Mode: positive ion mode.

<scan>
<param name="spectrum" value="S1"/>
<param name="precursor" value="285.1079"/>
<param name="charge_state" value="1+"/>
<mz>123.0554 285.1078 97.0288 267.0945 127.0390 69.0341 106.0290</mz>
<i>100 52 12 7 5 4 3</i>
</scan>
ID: C12H17N2O6+; most likely C12H17N2O6 as [M]+. No structure assigned. (p = 0.78). Observed at 0.3 min.
Possible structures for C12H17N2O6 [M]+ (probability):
- NC(=O)c1ccc[n+](C2OC(CO)C(O)C(O)C2O)c1 (in silico), p=0.13
- NC(=O)c1ccc[n+](CC2OC(O)C(O)C(O)C2O)c1 (in silico), p=0.06
- something else, p=0.81
Annotated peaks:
- 69.0341 = C4H5O+
- 97.0288 = C5H5O2+
- 123.0554 = C6H7N2O+
- 127.0390 = C6H7O3+
- 285.1078 = C12H17N2O6+ (precursor)

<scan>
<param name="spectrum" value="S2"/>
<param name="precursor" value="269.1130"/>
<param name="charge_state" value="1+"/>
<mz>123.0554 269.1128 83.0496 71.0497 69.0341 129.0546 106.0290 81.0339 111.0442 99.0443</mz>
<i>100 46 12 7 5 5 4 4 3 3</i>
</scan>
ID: C12H17N2O5+; most likely C12H17N2O5 as [M]+. No structure assigned. (p = 0.86). Observed at 0.3 min.
Possible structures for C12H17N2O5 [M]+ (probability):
- NC(=O)c1ccc[n+](C2COC(CO)C(O)C2O)c1, p=0.23
- NC(=O)c1ccc[n+](CC2OC(CO)C(O)C2O)c1 (in silico), p=0.06
- something else, p=0.71
Annotated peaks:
- 69.0341 = C4H5O+
- 71.0497 = C4H7O+
- 83.0496 = C5H7O+
- 123.0554 = C6H7N2O+
- 129.0546 = C6H9O3+
- 269.1128 = C12H17N2O5+ (precursor)

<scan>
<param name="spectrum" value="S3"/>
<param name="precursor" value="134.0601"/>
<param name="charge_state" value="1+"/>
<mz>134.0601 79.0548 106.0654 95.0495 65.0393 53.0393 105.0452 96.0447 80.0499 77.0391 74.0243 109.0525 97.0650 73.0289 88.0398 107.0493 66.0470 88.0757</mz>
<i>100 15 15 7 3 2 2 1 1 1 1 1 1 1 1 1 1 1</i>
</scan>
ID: Composition C8H8NO+; not identified further. May be an in-source fragment. (p = 1.00). Observed at 0.3 min.
Annotated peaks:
- 53.0393 = C4H5+ (C4H3NO lost)
- 65.0393 = C5H5+ (C3H3NO lost)
- 77.0391 = C6H5+ (C2H3NO lost)
- 79.0548 = C6H7+ (C2HNO lost)
- 80.0499 = C5H6N+ (C3H2O lost)
- 95.0495 = C6H7O+ (C2HN lost)
- 96.0447 = C5H6NO+ (C3H2 lost)
- 106.0654 = C7H8N+ (CO lost)
- 107.0493 = C7H7O+ (HCN lost)
- 134.0601 = C8H8NO+ (precursor)

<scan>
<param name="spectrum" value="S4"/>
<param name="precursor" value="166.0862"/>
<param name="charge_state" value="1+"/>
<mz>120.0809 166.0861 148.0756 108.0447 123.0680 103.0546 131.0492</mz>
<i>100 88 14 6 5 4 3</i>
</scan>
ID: Phenylalanine, C9H11NO2, [M+H]+, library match (level 2). SMILES NC(Cc1ccccc1)C(=O)O No standard was run, so an isomer is possible. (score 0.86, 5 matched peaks). Observed at 0.3 min.
Annotated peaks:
- 103.0546 = C8H7+ (CH5NO2 lost)
- 120.0809 = C8H10N+ (CH2O2 lost)
- 131.0492 = C9H7O+ (H2O + NH3 lost)
- 166.0861 = C9H12NO2+ (precursor)

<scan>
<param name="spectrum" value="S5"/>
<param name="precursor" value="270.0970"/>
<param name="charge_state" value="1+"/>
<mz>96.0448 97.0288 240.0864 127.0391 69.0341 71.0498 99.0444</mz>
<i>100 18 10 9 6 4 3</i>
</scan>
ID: Tentative composition C12H16NO6+. (p = 0.84). Observed at 0.3 min.
Annotated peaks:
- 69.0341 = C4H5O+
- 71.0498 = C4H7O+
- 96.0448 = C5H6NO+
- 97.0288 = C5H5O2+
- 127.0391 = C6H7O3+
- 240.0864 = C11H14NO5+ (CH2O lost)

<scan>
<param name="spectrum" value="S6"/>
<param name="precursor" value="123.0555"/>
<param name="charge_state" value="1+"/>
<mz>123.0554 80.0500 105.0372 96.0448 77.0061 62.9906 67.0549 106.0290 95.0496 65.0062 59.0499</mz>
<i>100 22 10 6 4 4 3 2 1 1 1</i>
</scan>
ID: [M+H]+ of C6H6N2O: Nicotinamide, NC(=O)c1cccnc1. Likely class: Pyridines and derivatives. (p = 0.96). Observed at 0.3 min.
Possible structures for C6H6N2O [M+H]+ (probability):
- Nicotinamide, NC(=O)c1cccnc1, p=0.96
- something else, p=0.04
Annotated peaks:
- 67.0549 = C5H7+ (CN2O lost)
- 80.0500 = C5H6N+ (HNCO lost)
- 96.0448 = C5H6NO+ (HCN lost)
- 106.0290 = C6H4NO+ (NH3 lost)
- 123.0554 = C6H7N2O+ (precursor)

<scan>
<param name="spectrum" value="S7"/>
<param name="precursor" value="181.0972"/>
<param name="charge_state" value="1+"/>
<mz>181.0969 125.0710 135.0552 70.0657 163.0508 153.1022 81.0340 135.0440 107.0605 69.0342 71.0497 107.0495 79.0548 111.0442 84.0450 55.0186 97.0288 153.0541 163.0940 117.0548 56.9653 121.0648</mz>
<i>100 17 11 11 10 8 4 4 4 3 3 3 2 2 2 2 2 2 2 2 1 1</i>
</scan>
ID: Composition C9H13N2O2+; not identified further. (p = 0.97). Observed at 0.3 min.
Annotated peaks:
- 55.0186 = C3H3O+
- 69.0342 = C4H5O+
- 70.0657 = C4H8N+
- 71.0497 = C4H7O+
- 79.0548 = C6H7+
- 81.0340 = C5H5O+
- 84.0450 = C4H6NO+ (C5H7NO lost)
- 97.0288 = C5H5O2+ (C4H8N2 lost)
- 107.0495 = C7H7O+ (C2H6N2O lost)
- 107.0605 = C6H7N2+ (C3H6O2 lost)
- 111.0442 = C6H7O2+ (C3H6N2 lost)
- 121.0648 = C8H9O+ (CH4N2O lost)
- 125.0710 = C6H9N2O+ (C3H4O lost)
- 135.0440 = C8H7O2+ (CH6N2 lost)
- 135.0552 = C7H7N2O+ (C2H6O lost)
- 153.1022 = C8H13N2O+ (CO lost)
- 181.0969 = C9H13N2O2+ (precursor)

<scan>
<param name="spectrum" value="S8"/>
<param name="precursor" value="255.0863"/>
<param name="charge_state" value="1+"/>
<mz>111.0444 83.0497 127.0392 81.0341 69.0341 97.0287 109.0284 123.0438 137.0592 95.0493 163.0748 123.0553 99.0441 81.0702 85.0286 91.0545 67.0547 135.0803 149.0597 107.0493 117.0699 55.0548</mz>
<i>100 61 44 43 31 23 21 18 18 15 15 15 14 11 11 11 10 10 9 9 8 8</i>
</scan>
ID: Composition C12H15O6+; not identified further. (p = 0.96). Observed at 0.3 min.
Annotated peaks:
- 55.0548 = C4H7+
- 67.0547 = C5H7+
- 69.0341 = C4H5O+
- 81.0341 = C5H5O+
- 81.0702 = C6H9+
- 83.0497 = C5H7O+
- 85.0286 = C4H5O2+
- 91.0545 = C7H7+
- 95.0493 = C6H7O+
- 97.0287 = C5H5O2+
- 99.0441 = C5H7O2+
- 107.0493 = C7H7O+
- 109.0284 = C6H5O2+
- 111.0444 = C6H7O2+
- 117.0699 = C9H9+
- 123.0438 = C7H7O2+
- 127.0392 = C6H7O3+
- 135.0803 = C9H11O+
- 137.0592 = C8H9O2+
- 149.0597 = C9H9O2+
- 163.0748 = C10H11O2+ (C2H4O4 lost)

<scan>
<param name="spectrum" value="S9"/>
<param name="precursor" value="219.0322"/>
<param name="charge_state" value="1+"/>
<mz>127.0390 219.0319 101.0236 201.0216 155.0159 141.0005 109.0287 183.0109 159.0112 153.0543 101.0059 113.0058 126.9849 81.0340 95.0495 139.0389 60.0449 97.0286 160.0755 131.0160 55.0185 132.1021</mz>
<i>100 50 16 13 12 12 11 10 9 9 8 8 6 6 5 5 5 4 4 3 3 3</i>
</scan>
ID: Tentative composition C8H11O5S+. (p = 0.82). Observed at 0.4 min.
Annotated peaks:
- 81.0340 = C5H5O+
- 95.0495 = C6H7O+
- 101.0059 = C4H5OS+
- 101.0236 = C4H5O3+
- 109.0287 = C6H5O2+
- 113.0058 = C5H5OS+
- 126.9849 = C5H3O2S+ (C3H8O3 lost)
- 127.0390 = C6H7O3+ (C2H4O2S lost)
- 139.0389 = C7H7O3+ (CH4O2S lost)
- 141.0005 = C6H5O2S+ (C2H6O3 lost)
- 153.0543 = C8H9O3+ (H2O2S lost)
- 155.0159 = C7H7O2S+ (CH2O2 + H2O lost)
- 159.0112 = C6H7O3S+ (C2H4O2 lost)
- 183.0109 = C8H7O3S+ (2 H2O lost)
- 201.0216 = C8H9O4S+ (H2O lost)
- 219.0319 = C8H11O5S+ (precursor)

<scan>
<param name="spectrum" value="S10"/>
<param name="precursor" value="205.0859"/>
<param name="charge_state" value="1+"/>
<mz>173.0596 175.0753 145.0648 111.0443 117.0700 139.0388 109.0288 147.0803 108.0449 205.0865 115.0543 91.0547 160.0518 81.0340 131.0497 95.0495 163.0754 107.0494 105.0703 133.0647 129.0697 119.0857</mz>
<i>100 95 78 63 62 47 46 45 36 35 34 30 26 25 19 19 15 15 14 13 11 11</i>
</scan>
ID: Composition C12H13O3+; not identified further. (p = 1.00). Observed at 0.4 min.
Annotated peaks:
- 81.0340 = C5H5O+
- 91.0547 = C7H7+
- 95.0495 = C6H7O+
- 105.0703 = C8H9+
- 107.0494 = C7H7O+ (C5H6O2 lost)
- 109.0288 = C6H5O2+ (C6H8O lost)
- 111.0443 = C6H7O2+ (C6H6O lost)
- 115.0543 = C9H7+ (C3H6O3 lost)
- 117.0700 = C9H9+ (C3H4O3 lost)
- 119.0857 = C9H11+ (C3H2O3 lost)
- 129.0697 = C10H9+ (C2H4O3 lost)
- 131.0497 = C9H7O+ (C3H6O2 lost)
- 133.0647 = C9H9O+ (C3H4O2 lost)
- 139.0388 = C7H7O3+ (C5H6 lost)
- 145.0648 = C10H9O+ (C2H4O2 lost)
- 147.0803 = C10H11O+ (C2H2O2 lost)
- 160.0518 = C10H8O2+•
- 163.0754 = C10H11O2+ (C2H2O lost)
- 173.0596 = C11H9O2+ (CH4O lost)
- 175.0753 = C11H11O2+ (CH2O lost)
- 205.0865 = C12H13O3+ (precursor)

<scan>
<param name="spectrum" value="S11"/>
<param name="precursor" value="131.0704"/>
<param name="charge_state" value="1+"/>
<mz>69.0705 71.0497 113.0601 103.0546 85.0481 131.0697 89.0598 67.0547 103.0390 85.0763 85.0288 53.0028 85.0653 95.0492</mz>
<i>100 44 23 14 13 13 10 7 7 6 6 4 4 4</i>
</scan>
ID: Mevalolactone, C6H10O3, [M+H]+, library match (level 2). SMILES CC1(O)CCOC(=O)C1 Stereochemistry is not determined. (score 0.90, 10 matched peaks). Observed at 0.4 min.
Annotated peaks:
- 67.0547 = C5H7+ (CH2O2 + H2O lost)
- 69.0705 = C5H9+ (CH2O3 lost)
- 71.0497 = C4H7O+ (C2H4O2 lost)
- 85.0288 = C4H5O2+ (C2H6O lost)
- 85.0653 = C5H9O+ (CH2O2 lost)
- 89.0598 = C4H9O2+ (C2H2O lost)
- 95.0492 = C6H7O+ (2 H2O lost)
- 103.0390 = C4H7O3+ (C2H4 lost)
- 113.0601 = C6H9O2+ (H2O lost)
- 131.0697 = C6H11O3+ (precursor)

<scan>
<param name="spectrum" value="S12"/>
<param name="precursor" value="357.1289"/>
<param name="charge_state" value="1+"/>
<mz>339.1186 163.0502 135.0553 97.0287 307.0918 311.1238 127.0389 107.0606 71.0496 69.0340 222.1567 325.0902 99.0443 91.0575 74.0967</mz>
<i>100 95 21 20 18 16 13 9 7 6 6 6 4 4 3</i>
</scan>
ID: Tentative composition C15H21N2O8+. (p = 0.82). Observed at 0.4 min.
Annotated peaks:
- 69.0340 = C4H5O+
- 71.0496 = C4H7O+
- 97.0287 = C5H5O2+
- 99.0443 = C5H7O2+
- 107.0606 = C6H7N2+
- 127.0389 = C6H7O3+
- 135.0553 = C7H7N2O+
- 163.0502 = C8H7N2O2+
- 311.1238 = C14H19N2O6+ (CH2O2 lost)
- 339.1186 = C15H19N2O7+ (H2O lost)

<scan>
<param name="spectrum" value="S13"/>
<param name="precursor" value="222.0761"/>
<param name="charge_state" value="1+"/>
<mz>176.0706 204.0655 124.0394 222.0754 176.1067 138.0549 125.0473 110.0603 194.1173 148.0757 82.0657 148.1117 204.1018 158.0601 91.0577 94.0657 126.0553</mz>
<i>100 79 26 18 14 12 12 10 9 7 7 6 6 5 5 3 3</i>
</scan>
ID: C11H12NO4+; most likely C11H11NO4 as [M+H]+. No structure assigned. (p = 0.95). Observed at 0.4 min.
Annotated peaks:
- 82.0657 = C5H8N+
- 110.0603 = C6H8NO+
- 124.0394 = C6H6NO2+ (C5H6O2 lost)
- 125.0473 = C6H7NO2+•
- 138.0549 = C7H8NO2+ (C4H4O2 lost)
- 148.0757 = C9H10NO+ (C2H2O3 lost)
- 158.0601 = C10H8NO+ (CH2O2 + H2O lost)
- 176.0706 = C10H10NO2+ (CH2O2 lost)
- 204.0655 = C11H10NO3+ (H2O lost)
- 222.0754 = C11H12NO4+ (precursor)

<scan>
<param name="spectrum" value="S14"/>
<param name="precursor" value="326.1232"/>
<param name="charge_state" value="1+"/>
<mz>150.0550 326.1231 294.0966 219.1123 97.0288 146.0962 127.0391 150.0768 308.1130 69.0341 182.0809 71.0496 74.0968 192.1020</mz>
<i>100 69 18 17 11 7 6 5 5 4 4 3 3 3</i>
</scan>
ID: Composition C15H20NO7+; not identified further. (p = 0.98). Observed at 0.4 min.
Annotated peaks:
- 69.0341 = C4H5O+
- 97.0288 = C5H5O2+
- 127.0391 = C6H7O3+
- 146.0962 = C10H12N+
- 150.0550 = C8H8NO2+
- 150.0768 = C5H12NO4+
- 308.1130 = C15H18NO6+ (H2O lost)
- 326.1231 = C15H20NO7+ (precursor)

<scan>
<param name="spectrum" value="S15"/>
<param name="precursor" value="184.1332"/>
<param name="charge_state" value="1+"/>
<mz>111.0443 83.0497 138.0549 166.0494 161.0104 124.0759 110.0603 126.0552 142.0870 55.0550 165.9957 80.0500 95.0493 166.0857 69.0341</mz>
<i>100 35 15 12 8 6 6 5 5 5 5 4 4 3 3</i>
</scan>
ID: Composition C10H18NO2+; not identified further. (p = 1.00). Observed at 0.4 min.
Annotated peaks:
- 55.0550 = C4H7+
- 80.0500 = C5H6N+
- 83.0497 = C5H7O+
- 110.0603 = C6H8NO+ (C4H10O lost)
- 111.0443 = C6H7O2+ (C4H11N lost)
- 124.0759 = C7H10NO+ (C3H8O lost)
- 126.0552 = C6H8NO2+ (C4H10 lost)
- 142.0870 = C7H12NO2+ (C3H6 lost)

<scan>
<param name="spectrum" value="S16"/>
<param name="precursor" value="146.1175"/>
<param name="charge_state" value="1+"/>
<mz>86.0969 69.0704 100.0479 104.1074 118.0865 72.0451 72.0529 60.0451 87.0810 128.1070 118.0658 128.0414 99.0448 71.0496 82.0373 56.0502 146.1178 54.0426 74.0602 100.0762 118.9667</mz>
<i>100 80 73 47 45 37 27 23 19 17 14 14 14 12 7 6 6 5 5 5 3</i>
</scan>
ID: Composition C7H16NO2+; not identified further. (p = 1.00). Observed at 0.5 min.
Annotated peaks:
- 56.0502 = C3H6N+ (C4H10O2 lost)
- 60.0451 = C2H6NO+ (C5H10O lost)
- 69.0704 = C5H9+ (C2H7NO2 lost)
- 71.0496 = C4H7O+ (C3H9NO lost)
- 72.0451 = C3H6NO+ (C4H10O lost)
- 86.0969 = C5H12N+ (C2H4O2 lost)
- 87.0810 = C5H11O+ (C2H5NO lost)
- 100.0762 = C5H10NO+ (C2H6O lost)
- 104.1074 = C5H14NO+ (C2H2O lost)
- 118.0865 = C5H12NO2+ (C2H4 lost)
- 128.1070 = C7H14NO+ (H2O lost)
- 146.1178 = C7H16NO2+ (precursor)

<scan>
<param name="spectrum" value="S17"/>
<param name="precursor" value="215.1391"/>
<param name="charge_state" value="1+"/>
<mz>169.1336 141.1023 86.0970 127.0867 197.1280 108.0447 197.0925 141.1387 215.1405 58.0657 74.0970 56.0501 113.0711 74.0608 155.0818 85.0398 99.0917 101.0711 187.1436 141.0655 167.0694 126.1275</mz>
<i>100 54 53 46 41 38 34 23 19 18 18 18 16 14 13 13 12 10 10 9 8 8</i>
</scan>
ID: C10H19N2O3+; most likely C10H18N2O3 as [M+H]+. No structure assigned. (p = 0.93). Observed at 0.5 min.
Possible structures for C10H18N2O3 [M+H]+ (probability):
- CC(C)CC1NC(=O)C(C(C)O)NC1=O, p=0.20
- 3-butan-2-yl-6-(1-hydroxyethyl)piperazine-2,5-dione, CCC(C)C1NC(=O)C(C(C)O)NC1=O (in silico), p=0.08
- something else, p=0.72
Annotated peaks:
- 56.0501 = C3H6N+
- 58.0657 = C3H8N+
- 74.0608 = C3H8NO+
- 74.0970 = C4H12N+
- 85.0398 = C3H5N2O+
- 86.0970 = C5H12N+
- 99.0917 = C5H11N2+
- 101.0711 = C4H9N2O+
- 108.0447 = C6H6NO+
- 113.0711 = C5H9N2O+
- 126.1275 = C8H16N+ (C2H3NO3 lost)
- 127.0867 = C6H11N2O+ (C4H8O2 lost)
- 141.0655 = C6H9N2O2+ (C4H10O lost)
- 141.1023 = C7H13N2O+ (C3H6O2 lost)
- 141.1387 = C8H17N2+ (C2H2O3 lost)
- 155.0818 = C7H11N2O2+ (C3H8O lost)
- 169.1336 = C9H17N2O+ (CH2O2 lost)
- 187.1436 = C9H19N2O2+ (CO lost)
- 197.1280 = C10H17N2O2+ (H2O lost)
- 215.1405 = C10H19N2O3+ (precursor)

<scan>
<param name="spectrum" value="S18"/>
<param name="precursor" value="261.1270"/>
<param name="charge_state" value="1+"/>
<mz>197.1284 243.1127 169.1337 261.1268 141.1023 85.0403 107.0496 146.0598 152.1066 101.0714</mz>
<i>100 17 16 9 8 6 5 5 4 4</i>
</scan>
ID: C11H21N2O3S+; most likely C11H20N2O3S as [M+H]+. No structure assigned. (p = 0.96). Observed at 0.5 min.
Annotated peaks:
- 85.0403 = C3H5N2O+
- 107.0496 = C7H7O+
- 141.1023 = C7H13N2O+
- 146.0598 = C9H8NO+
- 152.1066 = C9H14NO+
- 169.1337 = C9H17N2O+ (C2H4O2S lost)
- 197.1284 = C10H17N2O2+ (CH4OS lost)
- 261.1268 = C11H21N2O3S+ (precursor)

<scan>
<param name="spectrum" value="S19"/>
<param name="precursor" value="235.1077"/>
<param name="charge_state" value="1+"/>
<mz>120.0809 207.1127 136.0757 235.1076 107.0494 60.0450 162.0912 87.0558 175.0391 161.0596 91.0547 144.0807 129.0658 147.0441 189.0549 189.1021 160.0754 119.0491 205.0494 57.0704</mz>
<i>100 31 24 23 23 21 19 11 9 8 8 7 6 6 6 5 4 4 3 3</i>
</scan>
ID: C12H15N2O3+; most likely C12H14N2O3 as [M+H]+. No structure assigned. Likely class: Carboxylic acids and derivatives. (p = 0.71). Observed at 0.5 min.
Possible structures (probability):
- CYCLO(-PHE-SER), O=C1NC(Cc2ccccc2)C(=O)NC1CO as [M+H]+, p=0.39
- cyclo(L-Tyr-Ala), CC1NC(=O)C(Cc2ccc(O)cc2)NC1=O as [M+H]+, p=0.04
- Ser-phe, NC(CO)C(=O)NC(Cc1ccccc1)C(=O)O as [M+H-H2O]+, p=0.04
- something else, p=0.53
Annotated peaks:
- 60.0450 = C2H6NO+
- 87.0558 = C3H7N2O+
- 91.0547 = C7H7+
- 107.0494 = C7H7O+
- 120.0809 = C8H10N+
- 129.0658 = C5H9N2O2+
- 136.0757 = C8H10NO+ (C4H5NO2 lost)
- 144.0807 = C10H10N+ (C2H5NO3 lost)
- 147.0441 = C9H7O2+ (C3H8N2O lost)
- 161.0596 = C10H9O2+ (C2H6N2O lost)
- 162.0912 = C10H12NO+ (C2H3NO2 lost)
- 175.0391 = C10H7O3+ (C2H8N2 lost)
- 189.0549 = C11H9O3+ (CH6N2 lost)
- 189.1021 = C11H13N2O+ (CH2O2 lost)
- 207.1127 = C11H15N2O2+ (CO lost)
- 235.1076 = C12H15N2O3+ (precursor)

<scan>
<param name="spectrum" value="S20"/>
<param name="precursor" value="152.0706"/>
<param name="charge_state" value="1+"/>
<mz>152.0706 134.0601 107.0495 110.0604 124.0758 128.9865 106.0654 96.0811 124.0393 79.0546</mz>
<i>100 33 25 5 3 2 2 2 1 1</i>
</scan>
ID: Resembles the [M+H-H2O]+ spectrum of 3,4-dihydroxyphenylglycol (OCC(O)c1ccc(O)c(O)c1, m/z 153.0546); the precursor differs by +HN -O. That gives C8H10NO2+. Probably O replaced by NH (such as acid to amide); the site is not known. Treat the relationship as a lead only. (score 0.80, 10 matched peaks). Observed at 0.5 min.
Annotated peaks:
- 79.0546 = C6H7+ (C2H3NO2 lost)
- 96.0811 = C6H10N+ (C2O2 lost)
- 106.0654 = C7H8N+ (CH2O2 lost)
- 107.0495 = C7H7O+ (CH3NO lost)
- 110.0604 = C6H8NO+ (C2H2O lost)
- 124.0758 = C7H10NO+ (CO lost)
- 134.0601 = C8H8NO+ (H2O lost)
- 152.0706 = C8H10NO2+ (precursor)

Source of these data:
Listed for the study as a whole: Botrytis cinerea, Bacillus subtilis
Instrument: Q Exactive HF
Method: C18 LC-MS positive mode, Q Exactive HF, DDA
Project: Botrytis-Bacillus - Interaction
